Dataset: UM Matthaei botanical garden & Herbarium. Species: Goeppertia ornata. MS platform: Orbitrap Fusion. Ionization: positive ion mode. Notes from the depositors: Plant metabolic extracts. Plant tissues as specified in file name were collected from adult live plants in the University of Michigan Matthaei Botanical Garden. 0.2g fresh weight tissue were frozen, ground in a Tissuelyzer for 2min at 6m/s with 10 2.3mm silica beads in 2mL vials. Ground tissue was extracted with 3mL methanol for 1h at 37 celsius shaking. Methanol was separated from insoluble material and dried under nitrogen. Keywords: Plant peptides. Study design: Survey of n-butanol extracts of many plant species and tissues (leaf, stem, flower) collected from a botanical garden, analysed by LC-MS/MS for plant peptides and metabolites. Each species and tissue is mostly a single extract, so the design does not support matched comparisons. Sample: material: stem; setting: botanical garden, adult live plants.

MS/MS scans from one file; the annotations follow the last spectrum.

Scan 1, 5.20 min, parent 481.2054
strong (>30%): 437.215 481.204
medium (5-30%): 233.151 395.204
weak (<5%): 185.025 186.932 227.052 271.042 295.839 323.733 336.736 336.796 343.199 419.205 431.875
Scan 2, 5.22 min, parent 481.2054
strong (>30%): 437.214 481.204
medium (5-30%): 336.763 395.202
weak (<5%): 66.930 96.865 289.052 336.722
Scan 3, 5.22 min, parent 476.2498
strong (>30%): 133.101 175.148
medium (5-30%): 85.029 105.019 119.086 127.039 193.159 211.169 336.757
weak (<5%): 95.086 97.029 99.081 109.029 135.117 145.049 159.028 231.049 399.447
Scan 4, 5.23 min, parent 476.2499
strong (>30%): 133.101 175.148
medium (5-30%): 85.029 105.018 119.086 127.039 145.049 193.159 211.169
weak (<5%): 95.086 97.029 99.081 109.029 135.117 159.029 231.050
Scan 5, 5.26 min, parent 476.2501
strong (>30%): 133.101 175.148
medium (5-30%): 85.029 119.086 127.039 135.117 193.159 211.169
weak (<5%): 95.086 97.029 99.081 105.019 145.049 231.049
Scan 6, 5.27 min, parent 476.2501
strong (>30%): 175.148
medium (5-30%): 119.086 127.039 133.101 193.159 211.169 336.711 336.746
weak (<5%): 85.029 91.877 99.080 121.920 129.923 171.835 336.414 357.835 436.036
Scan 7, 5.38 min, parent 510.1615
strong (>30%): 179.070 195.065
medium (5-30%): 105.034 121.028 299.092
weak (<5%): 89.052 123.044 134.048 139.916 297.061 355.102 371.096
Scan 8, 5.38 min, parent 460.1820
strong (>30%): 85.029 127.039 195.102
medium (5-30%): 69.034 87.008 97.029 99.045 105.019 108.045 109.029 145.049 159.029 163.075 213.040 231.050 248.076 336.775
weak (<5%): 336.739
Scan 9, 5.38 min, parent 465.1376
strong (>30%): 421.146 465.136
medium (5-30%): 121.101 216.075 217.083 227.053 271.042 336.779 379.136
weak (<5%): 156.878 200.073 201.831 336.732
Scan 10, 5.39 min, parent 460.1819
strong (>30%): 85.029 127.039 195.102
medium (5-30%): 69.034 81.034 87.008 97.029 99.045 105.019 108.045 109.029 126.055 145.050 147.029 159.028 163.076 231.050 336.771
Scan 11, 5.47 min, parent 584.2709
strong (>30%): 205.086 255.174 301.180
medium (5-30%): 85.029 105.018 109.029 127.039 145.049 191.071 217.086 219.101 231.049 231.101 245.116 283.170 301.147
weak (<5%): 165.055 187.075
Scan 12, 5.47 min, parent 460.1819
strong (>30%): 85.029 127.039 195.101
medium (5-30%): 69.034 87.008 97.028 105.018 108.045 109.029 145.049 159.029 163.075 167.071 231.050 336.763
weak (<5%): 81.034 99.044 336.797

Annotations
1 (481.2054): Likely formula C22H34O10 ([M+Na]+, ion C22H34NaO10+).
Peak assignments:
233.151 C13H22NaO2+
271.042 C9H12NaO8+
395.204 C19H32NaO7+ (C3H2O3 lost)
419.205 C21H32NaO7+ (CH2O3 lost)
437.215 C21H34NaO8+ (CO2 lost)
481.204 C22H34NaO10+ precursor
Chance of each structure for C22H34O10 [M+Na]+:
CC1=CC(=O)CC(C)(C)C1CCC(C)OC1OC(COC(=O)CC(=O)O)C(O)C(O)C1O: 0.35
none of these: 0.65
2 (481.2054): Likely formula C22H34O10 ([M+Na]+, ion C22H34NaO10+).
Peak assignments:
289.052 C9H14NaO9+
395.202 C19H32NaO7+ (C3H2O3 lost)
437.214 C21H34NaO8+ (CO2 lost)
481.204 C22H34NaO10+ precursor
Chance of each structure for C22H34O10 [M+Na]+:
CC1=CC(=O)CC(C)(C)C1CCC(C)OC1OC(COC(=O)CC(=O)O)C(O)C(O)C1O: 0.29
none of these: 0.71
3 (476.2498): Likely formula C22H34O10 ([M+NH4]+, ion C22H38NO10+).
Peak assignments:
85.029 C4H5O2+
99.081 C6H11O+
105.019 C3H5O4+
119.086 C9H11+
127.039 C6H7O3+
133.101 C10H13+
135.117 C10H15+
145.049 C6H9O4+
175.148 C13H19+
193.159 C13H21O+
211.169 C13H23O2+
Chance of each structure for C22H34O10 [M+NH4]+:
CC1=CC(=O)CC(C)(C)C1CCC(C)OC1OC(COC(=O)CC(=O)O)C(O)C(O)C1O: 0.38
CC(=O)CCC1=C(C)CC(OC2OC(COC(=O)CC(=O)O)C(O)C(O)C2O)CC1(C)C (in silico): 0.04
none of these: 0.58
4 (476.2499): Likely formula C22H34O10 ([M+NH4]+, ion C22H38NO10+).
Peak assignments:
85.029 C4H5O2+
99.081 C6H11O+
105.018 C3H5O4+
119.086 C9H11+
127.039 C6H7O3+
133.101 C10H13+
145.049 C6H9O4+
175.148 C13H19+
193.159 C13H21O+
211.169 C13H23O2+
Chance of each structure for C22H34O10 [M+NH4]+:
CC1=CC(=O)CC(C)(C)C1CCC(C)OC1OC(COC(=O)CC(=O)O)C(O)C(O)C1O: 0.38
CC(=O)CCC1=C(C)CC(OC2OC(COC(=O)CC(=O)O)C(O)C(O)C2O)CC1(C)C (in silico): 0.04
none of these: 0.58
5 (476.2501): Likely formula C22H34O10 ([M+NH4]+, ion C22H38NO10+).
Peak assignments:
85.029 C4H5O2+
99.081 C6H11O+
119.086 C9H11+
127.039 C6H7O3+
133.101 C10H13+
135.117 C10H15+
175.148 C13H19+
193.159 C13H21O+
211.169 C13H23O2+
Chance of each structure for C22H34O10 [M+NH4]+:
CC1=CC(=O)CC(C)(C)C1CCC(C)OC1OC(COC(=O)CC(=O)O)C(O)C(O)C1O: 0.38
CC(=O)CCC1=C(C)CC(OC2OC(COC(=O)CC(=O)O)C(O)C(O)C2O)CC1(C)C (in silico): 0.04
none of these: 0.58
6 (476.2501): Likely formula C22H34O10 ([M+NH4]+, ion C22H38NO10+).
Peak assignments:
119.086 C9H11+
127.039 C6H7O3+
133.101 C10H13+
175.148 C13H19+
193.159 C13H21O+
211.169 C13H23O2+
Chance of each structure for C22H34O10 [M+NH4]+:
CC1=CC(=O)CC(C)(C)C1CCC(C)OC1OC(COC(=O)CC(=O)O)C(O)C(O)C1O: 0.38
CC(=O)CCC1=C(C)CC(OC2OC(COC(=O)CC(=O)O)C(O)C(O)C2O)CC1(C)C (in silico): 0.04
none of these: 0.58
7 (510.1615): Likely formula C23H24O12 ([M+NH4]+, ion C23H28NO12+). Likely class: Organooxygen compounds.
Peak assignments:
105.034 C7H5O+
121.028 C7H5O2+
123.044 C7H7O2+
179.070 C10H11O3+
195.065 C10H11O4+
299.092 C17H15O5+
355.102 C16H19O9+
8 (460.1820): Likely formula C20H26O11 ([M+NH4]+, ion C20H30NO11+).
Peak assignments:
69.034 C4H5O+
85.029 C4H5O2+
87.008 C3H3O3+
97.029 C5H5O2+
99.045 C5H7O2+
105.019 C3H5O4+
109.029 C6H5O2+
127.039 C6H7O3+
145.049 C6H9O4+
159.029 C6H7O5+
163.075 C10H11O2+
195.102 C11H15O3+
213.040 C9H9O6+
231.050 C9H11O7+
248.076 C9H14NO7+
Chance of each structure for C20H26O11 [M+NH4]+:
C=CCc1cc(OC)c(OC2OC(COC(=O)CC(=O)O)C(O)C(O)C2O)c(OC)c1 (in silico): 0.11
none of these: 0.89
9 (465.1376): Likely formula C20H26O11 ([M+Na]+, ion C20H26NaO11+).
Peak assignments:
121.101 C9H13+
216.075 C11H13NaO3+•
217.083 C11H14NaO3+
227.053 C8H12NaO6+
271.042 C9H12NaO8+
379.136 C17H24NaO8+ (C3H2O3 lost)
421.146 C19H26NaO9+ (CO2 lost)
465.136 C20H26NaO11+ precursor
Chance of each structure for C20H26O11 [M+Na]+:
CC=Cc1cc(OC)c(OC2OC(COC(=O)CC(=O)O)C(O)C(O)C2O)c(OC)c1 (in silico): 0.18
none of these: 0.82
10 (460.1819): Likely formula C20H26O11 ([M+NH4]+, ion C20H30NO11+).
Peak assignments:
69.034 C4H5O+
81.034 C5H5O+
85.029 C4H5O2+
87.008 C3H3O3+
97.029 C5H5O2+
99.045 C5H7O2+
105.019 C3H5O4+
109.029 C6H5O2+
127.039 C6H7O3+
145.050 C6H9O4+
147.029 C5H7O5+
159.028 C6H7O5+
163.076 C10H11O2+
195.102 C11H15O3+
231.050 C9H11O7+
Chance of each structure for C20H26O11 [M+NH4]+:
C=CCc1cc(OC)c(OC2OC(COC(=O)CC(=O)O)C(O)C(O)C2O)c(OC)c1 (in silico): 0.11
none of these: 0.89
11 (584.2709): Likely formula C28H38O12 ([M+NH4]+, ion C28H42NO12+). Likely class: Prenol lipids.
Peak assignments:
85.029 C4H5O2+
105.018 C3H5O4+
109.029 C6H5O2+
127.039 C6H7O3+
145.049 C6H9O4+
165.055 C9H9O3+
187.075 C12H11O2+
191.071 C11H11O3+
205.086 C12H13O3+
217.086 C13H13O3+
219.101 C13H15O3+
231.049 C9H11O7+
231.101 C14H15O3+
255.174 C18H23O+
283.170 C19H23O2+
301.180 C19H25O3+
12 (460.1819): Likely formula C20H26O11 ([M+NH4]+, ion C20H30NO11+).
Peak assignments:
69.034 C4H5O+
85.029 C4H5O2+
87.008 C3H3O3+
97.028 C5H5O2+
99.044 C5H7O2+
105.018 C3H5O4+
109.029 C6H5O2+
127.039 C6H7O3+
145.049 C6H9O4+
159.029 C6H7O5+
163.075 C10H11O2+
167.071 C9H11O3+
195.101 C11H15O3+
231.050 C9H11O7+
Chance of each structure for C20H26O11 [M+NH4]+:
C=CCc1cc(OC)c(OC2OC(COC(=O)CC(=O)O)C(O)C(O)C2O)c(OC)c1 (in silico): 0.11
none of these: 0.89
